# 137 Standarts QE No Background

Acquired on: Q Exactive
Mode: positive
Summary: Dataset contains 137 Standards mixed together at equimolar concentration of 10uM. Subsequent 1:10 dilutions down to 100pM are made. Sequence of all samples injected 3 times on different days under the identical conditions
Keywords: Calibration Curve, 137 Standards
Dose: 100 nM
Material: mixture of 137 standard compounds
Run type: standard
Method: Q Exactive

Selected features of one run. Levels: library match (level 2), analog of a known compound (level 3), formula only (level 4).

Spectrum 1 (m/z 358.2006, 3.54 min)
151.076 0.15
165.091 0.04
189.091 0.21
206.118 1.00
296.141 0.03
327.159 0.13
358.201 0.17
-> [M+H]+, C21H27NO4, COc1ccc(CC2c3cc(OC)c(OC)cc3CCN2C)cc1OC, Laudanosine [level 2]. Belongs to Organoheterocyclic compounds / Isoquinolines and derivatives.
Assigned peaks: 151.076 = C9H11O2+ from *Cc1ccc(OC)c(OC)c1 | 165.091 = C10H13O2+ | 189.091 = C12H13O2+ | 206.118 = C12H16NO2+ from *C1c2cc(OC)c(OC)cc2CCN1C | 327.159 = C20H23O4+ loss of CH5N | 358.201 = precursor

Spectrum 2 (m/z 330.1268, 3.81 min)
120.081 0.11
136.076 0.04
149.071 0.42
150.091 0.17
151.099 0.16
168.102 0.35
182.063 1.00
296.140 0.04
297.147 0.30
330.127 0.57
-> [M+H]+ of Ufiprazole (C17H19N3O2S); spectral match. COc1ccc2nc(SCc3ncc(C)c(OC)c3C)[nH]c2c1. Class: Organoheterocyclic compounds > Benzimidazoles.
Assigned peaks: 120.081 = C8H10N+ | 136.076 = C8H10NO+ from *c1ncc(C)c(OC)c1C | 149.071 = C8H9N2O+ from *c1nc2ccc(OC)cc2[nH]1 | 150.091 = C9H12NO+ from *Cc1ncc(C)c(OC)c1C | 168.102 = C9H14NO2+ | 182.063 = C9H12NOS+ from *SCc1ncc(C)c(OC)c1C | 330.127 = precursor

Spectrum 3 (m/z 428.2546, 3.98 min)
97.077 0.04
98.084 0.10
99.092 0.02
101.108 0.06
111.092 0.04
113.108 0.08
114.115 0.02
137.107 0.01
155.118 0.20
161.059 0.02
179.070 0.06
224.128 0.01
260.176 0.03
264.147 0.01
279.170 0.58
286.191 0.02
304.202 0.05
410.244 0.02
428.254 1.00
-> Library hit: Ranolazine; C24H33N3O4; [M+H]+; COc1ccccc1OCC(O)CN1CCN(CC(O)=Nc2c(C)cccc2C)CC1. Compound class: Phenol ethers.
Assigned peaks: 97.077 = C5H9N2+ | 99.092 = C5H11N2+ | 101.108 = C5H13N2+ | 111.092 = C6H11N2+ | 113.108 = C6H13N2+ | 137.107 = C8H13N2+ | 155.118 = C8H15N2O+ | 161.059 = C10H9O2+ | 179.070 = C10H11O3+ | 224.128 = C12H18NO3+ | 260.176 = C15H22N3O+ from *CN1CCN(CC(O)=Nc2c(C)cccc2C)CC1 | 279.170 = C15H23N2O3+ from *CN1CCN(CC(O)COc2ccccc2OC)CC1 | 286.191 = C17H24N3O+ | 304.202 = C17H26N3O2+ from *CC(O)CN1CCN(CC(O)=Nc2c(C)cccc2C)CC1 | 410.244 = C24H32N3O3+ loss of H2O | 428.254 = precursor

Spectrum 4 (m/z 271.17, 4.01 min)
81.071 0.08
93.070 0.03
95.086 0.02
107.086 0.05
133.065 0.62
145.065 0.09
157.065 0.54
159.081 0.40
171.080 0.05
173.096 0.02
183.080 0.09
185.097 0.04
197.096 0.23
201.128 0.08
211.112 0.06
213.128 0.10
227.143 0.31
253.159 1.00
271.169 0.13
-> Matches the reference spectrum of Estriol. Formula C18H24O3, ion [M+H-H2O]+, structure CC12CCC3c4ccc(O)cc4CCC3C1CC(O)C2O. Compound class: Lipids and lipid-like molecules > Steroids and steroid derivatives.
Assigned peaks: 81.071 = C6H9+ | 93.070 = C7H9+ | 95.086 = C7H11+ | 107.086 = C8H11+ | 133.065 = C9H9O+ | 145.065 = C10H9O+ | 157.065 = C11H9O+ | 159.081 = C11H11O+ | 171.080 = C12H11O+ | 173.096 = C12H13O+ loss of C6H10O | 183.080 = C13H11O+ loss of C5H12O | 197.096 = C14H13O+ loss of C4H10O | 201.128 = C14H17O+ loss of C4H6O | 211.112 = C15H15O+ loss of C3H8O | 213.128 = C15H17O+ loss of C3H6O | 227.143 = C16H19O+ loss of C2H4O | 253.159 = C18H21O+ loss of H2O | 271.169 = precursor

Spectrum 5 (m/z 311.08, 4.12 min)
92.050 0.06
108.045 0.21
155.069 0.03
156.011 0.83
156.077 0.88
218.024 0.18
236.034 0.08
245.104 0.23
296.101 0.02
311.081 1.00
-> Putatively Sulfadimethoxine (C12H14N4O4S, [M+H]+): COc1cc(NS(=O)(=O)c2ccc(N)cc2)nc(OC)n1 Alternative with the same formula: Sulfadoxine (COc1ncnc(NS(=O)(=O)c2ccc(N)cc2)c1OC). (Benzenoids > Benzene and substituted derivatives).
Assigned peaks: 92.050 = C6H6N+ | 108.045 = C6H6NO+ | 156.011 = C6H6NO2S+ | 156.077 = C6H10N3O2+ | 218.024 = C6H8N3O4S+ loss of C6H7N | 245.104 = C12H13N4O2+ loss of H2O2S | 311.081 = precursor

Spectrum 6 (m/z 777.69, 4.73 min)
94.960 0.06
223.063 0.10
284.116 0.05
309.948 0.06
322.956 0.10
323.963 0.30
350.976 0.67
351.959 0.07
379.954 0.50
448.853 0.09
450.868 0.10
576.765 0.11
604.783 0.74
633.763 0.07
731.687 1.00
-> Tentative: Thyroxine (C15H11I4NO4, [M+H]+), NC(Cc1cc(I)c(Oc2cc(I)c(O)c(I)c2)c(I)c1)C(=O)O, or a close isomer. Compound class: Carboxylic acids and derivatives.

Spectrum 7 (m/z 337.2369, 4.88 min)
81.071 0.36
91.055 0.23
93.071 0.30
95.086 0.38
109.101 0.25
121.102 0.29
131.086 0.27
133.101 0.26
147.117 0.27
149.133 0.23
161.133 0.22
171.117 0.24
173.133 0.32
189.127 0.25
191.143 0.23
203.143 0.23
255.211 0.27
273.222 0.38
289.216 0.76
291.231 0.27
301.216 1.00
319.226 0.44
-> alprostadil, C20H34O5, [M+H-H2O]+, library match (level 2). SMILES C1(O)CC(=O)C(CCCCCCC(=O)O)C1C=CC(O)CCCCC. (Lipids and lipid-like molecules > Fatty Acyls).
Assigned peaks: 81.071 = C6H9+ | 91.055 = C7H7+ | 93.071 = C7H9+ | 95.086 = C7H11+ | 109.101 = C8H13+ | 121.102 = C9H13+ | 131.086 = C10H11+ | 133.101 = C10H13+ | 147.117 = C11H15+ | 149.133 = C11H17+ | 161.133 = C12H17+ | 171.117 = C13H15+ | 173.133 = C13H17+ | 189.127 = C13H17O+ | 191.143 = C13H19O+ | 203.143 = C14H19O+ | 255.211 = C19H27+ loss of CH6O4 | 273.222 = C19H29O+ loss of CH2O2 + H2O | 289.216 = C19H29O2+ loss of CH4O2 | 291.231 = C19H31O2+ loss of CH2O2 | 301.216 = C20H29O2+ loss of 2 H2O | 319.226 = C20H31O3+ loss of H2O

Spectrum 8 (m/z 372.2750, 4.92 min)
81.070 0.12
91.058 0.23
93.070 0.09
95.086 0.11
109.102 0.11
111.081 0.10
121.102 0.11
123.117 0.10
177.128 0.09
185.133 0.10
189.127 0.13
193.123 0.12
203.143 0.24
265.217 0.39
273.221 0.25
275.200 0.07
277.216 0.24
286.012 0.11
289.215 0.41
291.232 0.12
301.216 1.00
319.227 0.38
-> Level 3: C20H34O5 | [M+NH4]+ | alprostadil or isomer | CCCCCC(O)C=CC1C(O)CC(=O)C1CCCCCCC(=O)O. Class: Fatty Acyls.
Assigned peaks: 81.070 = C6H9+ | 93.070 = C7H9+ | 95.086 = C7H11+ | 109.102 = C8H13+ | 111.081 = C7H11O+ | 121.102 = C9H13+ | 123.117 = C9H15+ | 177.128 = C12H17O+ | 185.133 = C14H17+ | 189.127 = C13H17O+ | 203.143 = C14H19O+ | 265.217 = C17H29O2+ | 273.221 = C19H29O+ loss of CH9NO4 | 275.200 = C18H27O2+ loss of C2H11NO3 | 277.216 = C18H29O2+ loss of C2H9NO3 | 289.215 = C19H29O2+ loss of CH9NO3 | 291.232 = C19H31O2+ loss of CH7NO3 | 301.216 = C20H29O2+ loss of H9NO3 | 319.227 = C20H31O3+ loss of 2 H2O + NH3

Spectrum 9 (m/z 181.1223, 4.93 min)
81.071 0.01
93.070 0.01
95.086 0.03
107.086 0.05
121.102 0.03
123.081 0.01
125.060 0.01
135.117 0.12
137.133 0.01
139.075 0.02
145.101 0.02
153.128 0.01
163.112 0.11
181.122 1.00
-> Neutral formula C11H16O2 ([M+H]+); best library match Dihydroactinidiolide, SMILES C1CCC2(C)OC(=O)C=C2C1(C)C. Compound class: Organoheterocyclic compounds / Benzofurans.
Assigned peaks: 81.071 = C6H9+ | 93.070 = C7H9+ loss of C4H8O2 | 95.086 = C7H11+ loss of C4H6O2 | 107.086 = C8H11+ loss of C3H6O2 | 121.102 = C9H13+ loss of C2H4O2 | 123.081 = C8H11O+ loss of C3H6O | 125.060 = C7H9O2+ loss of C4H8 | 135.117 = C10H15+ loss of CH2O2 | 137.133 = C10H17+ loss of CO2 | 139.075 = C8H11O2+ loss of C3H6 | 145.101 = C11H13+ loss of 2 H2O | 153.128 = C10H17O+ loss of CO | 163.112 = C11H15O+ loss of H2O | 181.122 = precursor

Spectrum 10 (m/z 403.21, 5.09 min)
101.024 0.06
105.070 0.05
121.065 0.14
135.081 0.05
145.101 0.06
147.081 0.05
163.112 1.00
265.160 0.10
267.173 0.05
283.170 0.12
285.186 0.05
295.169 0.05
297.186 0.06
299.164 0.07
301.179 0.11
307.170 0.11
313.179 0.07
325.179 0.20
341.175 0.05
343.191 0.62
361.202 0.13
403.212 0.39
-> Neutral formula C23H30O6 ([M+H]+); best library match Cortisone acetate, SMILES CC(=O)OCC(=O)C1(O)CCC2C3CC=C4CC(=O)CCC4(C)C3C(=O)CC21C.
Assigned peaks: 101.024 = C4H5O3+ from *C(=O)COC(C)=O | 105.070 = C8H9+ | 121.065 = C8H9O+ | 135.081 = C9H11O+ | 145.101 = C11H13+ | 147.081 = C10H11O+ | 163.112 = C11H15O+ | 265.160 = C19H21O+ | 267.173 = C19H23O+ | 283.170 = C19H23O2+ | 285.186 = C19H25O2+ | 295.169 = C20H23O2+ | 297.186 = C20H25O2+ | 299.164 = C19H23O3+ | 301.179 = C19H25O3+ from *C1(O)CCC2C3CC=C4CC(=O)CCC4(C)C3C(=O)CC21C | 307.170 = C21H23O2+ loss of C2H8O4 | 313.179 = C20H25O3+ loss of C3H6O3 | 325.179 = C21H25O3+ loss of C2H6O3 | 341.175 = C21H25O4+ loss of C2H6O2 | 343.191 = C21H27O4+ from *CC(=O)C1(O)CCC2C3CC=C4CC(=O)CCC4(C)C3C(=O)CC21C | 361.202 = C21H29O5+ loss of C2H2O | 403.212 = precursor

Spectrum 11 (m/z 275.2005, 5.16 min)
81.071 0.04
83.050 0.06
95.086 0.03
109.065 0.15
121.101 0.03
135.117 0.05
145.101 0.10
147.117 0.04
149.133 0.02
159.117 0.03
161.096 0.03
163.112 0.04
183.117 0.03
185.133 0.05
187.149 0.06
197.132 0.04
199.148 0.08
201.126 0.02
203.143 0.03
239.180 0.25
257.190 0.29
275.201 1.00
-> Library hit: Nandrolone; C18H26O2; [M+H]+; CC12CCC3C4CCC(=O)C=C4CCC3C1CCC2O. Alternative with the same formula: CC12CCC3C4=C(CCC3C1CCC2O)CC(=O)CC4. Belongs to Lipids and lipid-like molecules > Steroids and steroid derivatives.
Assigned peaks: 81.071 = C6H9+ | 83.050 = C5H7O+ | 95.086 = C7H11+ | 109.065 = C7H9O+ | 121.101 = C9H13+ | 135.117 = C10H15+ | 145.101 = C11H13+ | 147.117 = C11H15+ | 149.133 = C11H17+ | 159.117 = C12H15+ | 161.096 = C11H13O+ | 163.112 = C11H15O+ | 185.133 = C14H17+ loss of C4H10O2 | 187.149 = C14H19+ loss of C4H8O2 | 197.132 = C15H17+ loss of C3H10O2 | 199.148 = C15H19+ loss of C3H8O2 | 201.126 = C14H17O+ loss of C4H10O | 203.143 = C14H19O+ loss of C4H8O | 239.180 = C18H23+ loss of 2 H2O | 257.190 = C18H25O+ loss of H2O | 275.201 = precursor

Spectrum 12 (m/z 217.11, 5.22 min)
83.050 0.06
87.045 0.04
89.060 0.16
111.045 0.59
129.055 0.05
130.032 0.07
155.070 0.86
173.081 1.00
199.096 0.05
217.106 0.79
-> Not annotated.

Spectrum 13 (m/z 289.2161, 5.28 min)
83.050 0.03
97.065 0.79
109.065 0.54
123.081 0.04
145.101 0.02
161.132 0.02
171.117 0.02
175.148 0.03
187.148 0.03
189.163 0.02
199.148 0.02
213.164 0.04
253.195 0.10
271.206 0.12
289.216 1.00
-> Testosterone, C19H28O2, [M+H]+, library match (level 2). SMILES C12=CC(=O)CCC1(C)C1CCC3(C)C(O)CCC3C1CC2. Belongs to Lipids and lipid-like molecules / Steroids and steroid derivatives.
Assigned peaks: 83.050 = C5H7O+ | 97.065 = C6H9O+ | 109.065 = C7H9O+ | 123.081 = C8H11O+ | 145.101 = C11H13+ | 161.132 = C12H17+ | 171.117 = C13H15+ | 175.148 = C13H19+ | 187.148 = C14H19+ | 189.163 = C14H21+ | 199.148 = C15H19+ loss of C4H10O2 | 213.164 = C16H21+ loss of C3H8O2 | 253.195 = C19H25+ loss of 2 H2O | 271.206 = C19H27O+ loss of H2O | 289.216 = precursor

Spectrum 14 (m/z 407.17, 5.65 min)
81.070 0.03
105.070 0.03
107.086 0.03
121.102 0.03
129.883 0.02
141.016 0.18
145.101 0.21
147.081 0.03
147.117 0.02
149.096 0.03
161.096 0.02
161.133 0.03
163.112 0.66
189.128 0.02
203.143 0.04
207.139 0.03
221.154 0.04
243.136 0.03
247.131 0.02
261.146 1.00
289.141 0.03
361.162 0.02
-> Level 2: Artesunate | C19H28O8 | [M+Na]+ | CC1CCC2C(C)C(OC(=O)CCC(=O)O)OC3OC4(C)CCC1C32OO4. Class: Lipids and lipid-like molecules / Prenol lipids.
Assigned peaks: 81.070 = C6H9+ | 105.070 = C8H9+ | 107.086 = C8H11+ | 121.102 = C9H13+ | 141.016 = C4H6NaO4+ | 145.101 = C11H13+ | 147.081 = C10H11O+ | 147.117 = C11H15+ | 149.096 = C10H13O+ | 161.096 = C11H13O+ | 161.133 = C12H17+ | 163.112 = C11H15O+ | 189.128 = C13H17O+ | 207.139 = C13H19O2+ | 243.136 = C14H20NaO2+ | 247.131 = C13H20NaO3+ | 261.146 = C14H22NaO3+ | 289.141 = C15H22NaO4+ | 361.162 = C18H26NaO6+ loss of CH2O2

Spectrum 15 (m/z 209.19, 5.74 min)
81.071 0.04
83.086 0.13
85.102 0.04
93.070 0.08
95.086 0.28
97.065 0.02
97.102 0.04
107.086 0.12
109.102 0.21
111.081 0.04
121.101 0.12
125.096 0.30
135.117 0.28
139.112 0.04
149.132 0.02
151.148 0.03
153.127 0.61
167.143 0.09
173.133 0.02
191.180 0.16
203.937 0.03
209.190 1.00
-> Level 2: 2,4,7,9-Tetramethyl-5-decyne-4,7-diol | C14H26O2 | [M+H-H2O]+ | CC(C)CC(C)(O)C#CC(C)(O)CC(C)C. Belongs to Organooxygen compounds.
Assigned peaks: 83.086 = C6H11+ | 85.102 = C6H13+ | 95.086 = C7H11+ | 107.086 = C8H11+ | 109.102 = C8H13+ | 111.081 = C7H11O+ loss of C7H14 | 121.101 = C9H13+ loss of C5H12O | 125.096 = C8H13O+ from *C#CC(C)(O)CC(C)C | 135.117 = C10H15+ loss of C4H10O | 139.112 = C9H15O+ loss of C5H10 | 153.127 = C10H17O+ loss of C4H8 | 167.143 = C11H19O+ loss of C3H6 | 191.180 = C14H23+ loss of H2O | 209.190 = precursor

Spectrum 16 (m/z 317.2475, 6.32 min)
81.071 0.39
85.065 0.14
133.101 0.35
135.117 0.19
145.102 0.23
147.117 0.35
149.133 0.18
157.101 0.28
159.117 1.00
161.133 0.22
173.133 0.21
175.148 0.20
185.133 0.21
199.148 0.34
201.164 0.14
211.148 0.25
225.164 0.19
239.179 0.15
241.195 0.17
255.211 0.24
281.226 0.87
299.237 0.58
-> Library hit: pregnenolone; C21H32O2; [M+H]+; C12CCC3(C)C(C(C)=O)CCC3C1CC=C1CC(O)CCC12C. Belongs to Lipids and lipid-like molecules > Steroids and steroid derivatives.
Assigned peaks: 81.071 = C6H9+ | 85.065 = C5H9O+ | 133.101 = C10H13+ | 135.117 = C10H15+ | 145.102 = C11H13+ | 147.117 = C11H15+ | 149.133 = C11H17+ | 157.101 = C12H13+ | 159.117 = C12H15+ | 161.133 = C12H17+ | 173.133 = C13H17+ | 175.148 = C13H19+ | 185.133 = C14H17+ | 199.148 = C15H19+ | 239.179 = C18H23+ loss of C3H10O2 | 241.195 = C18H25+ loss of C3H8O2 | 255.211 = C19H27+ loss of C2H6O2 | 281.226 = C21H29+ loss of 2 H2O | 299.237 = C21H31O+ loss of H2O

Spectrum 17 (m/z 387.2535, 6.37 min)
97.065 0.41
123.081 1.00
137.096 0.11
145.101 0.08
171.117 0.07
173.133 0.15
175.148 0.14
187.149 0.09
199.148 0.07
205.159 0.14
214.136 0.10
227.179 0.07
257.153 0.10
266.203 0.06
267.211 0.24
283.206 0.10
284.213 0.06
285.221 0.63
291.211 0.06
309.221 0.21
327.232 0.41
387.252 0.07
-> [M+H]+ of Medroxyprogesterone acetate (C24H34O4); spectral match. CC(=O)OC1(C(C)=O)CCC2C3CC(C)C4=CC(=O)CCC4(C)C3CCC21C. (Lipids and lipid-like molecules > Steroids and steroid derivatives).
Assigned peaks: 97.065 = C6H9O+ | 123.081 = C8H11O+ | 137.096 = C9H13O+ | 145.101 = C11H13+ | 171.117 = C13H15+ | 173.133 = C13H17+ | 175.148 = C13H19+ | 187.149 = C14H19+ | 199.148 = C15H19+ | 205.159 = C14H21O+ | 227.179 = C17H23+ | 257.153 = C17H21O2+ | 267.211 = C20H27+ | 283.206 = C20H27O+ | 285.221 = C20H29O+ | 291.211 = C22H27+ loss of C2H8O4 | 309.221 = C22H29O+ loss of C2H6O3 | 327.232 = C22H31O2+ from *C1(C(C)=O)CCC2C3CC(C)C4=CC(=O)CCC4(C)C3CCC21C | 387.252 = precursor

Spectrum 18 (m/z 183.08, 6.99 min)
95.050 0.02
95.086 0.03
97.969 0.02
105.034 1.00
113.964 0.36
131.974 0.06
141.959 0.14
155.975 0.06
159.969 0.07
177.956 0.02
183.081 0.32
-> No confident match or formula.

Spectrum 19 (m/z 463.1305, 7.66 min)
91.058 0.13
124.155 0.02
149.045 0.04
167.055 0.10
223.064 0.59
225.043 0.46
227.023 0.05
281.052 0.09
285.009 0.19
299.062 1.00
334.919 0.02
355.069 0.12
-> [M+H-2H2O]+ of C23H25F3N2O5S; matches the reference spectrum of CC1CN(c2ccc(OC(F)(F)F)cc2)CC(C)N1S(=O)(=O)c1cccc2c1CC(C(=O)O)C2.
Assigned peaks: 91.058 = C4H11S+ | 167.055 = C6H12FO2S+

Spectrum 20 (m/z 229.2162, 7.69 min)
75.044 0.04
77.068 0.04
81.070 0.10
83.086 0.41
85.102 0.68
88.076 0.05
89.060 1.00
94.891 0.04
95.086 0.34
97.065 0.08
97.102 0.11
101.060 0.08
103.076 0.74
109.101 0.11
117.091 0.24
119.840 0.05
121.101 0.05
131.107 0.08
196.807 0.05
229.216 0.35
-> [M+H]+ of FA 14:0, C14H28O2; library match, given at the level the spectrum supports. Belongs to fatty acid.
Assigned peaks: 75.044 = C3H7O2+ | 81.070 = C6H9+ | 83.086 = C6H11+ | 85.102 = C6H13+ | 95.086 = C7H11+ | 97.065 = C6H9O+ | 97.102 = C7H13+ | 101.060 = C5H9O2+ | 103.076 = C5H11O2+ | 109.101 = C8H13+ | 117.091 = C6H13O2+ | 121.101 = C9H13+ | 131.107 = C7H15O2+ loss of C7H14 | 229.216 = precursor
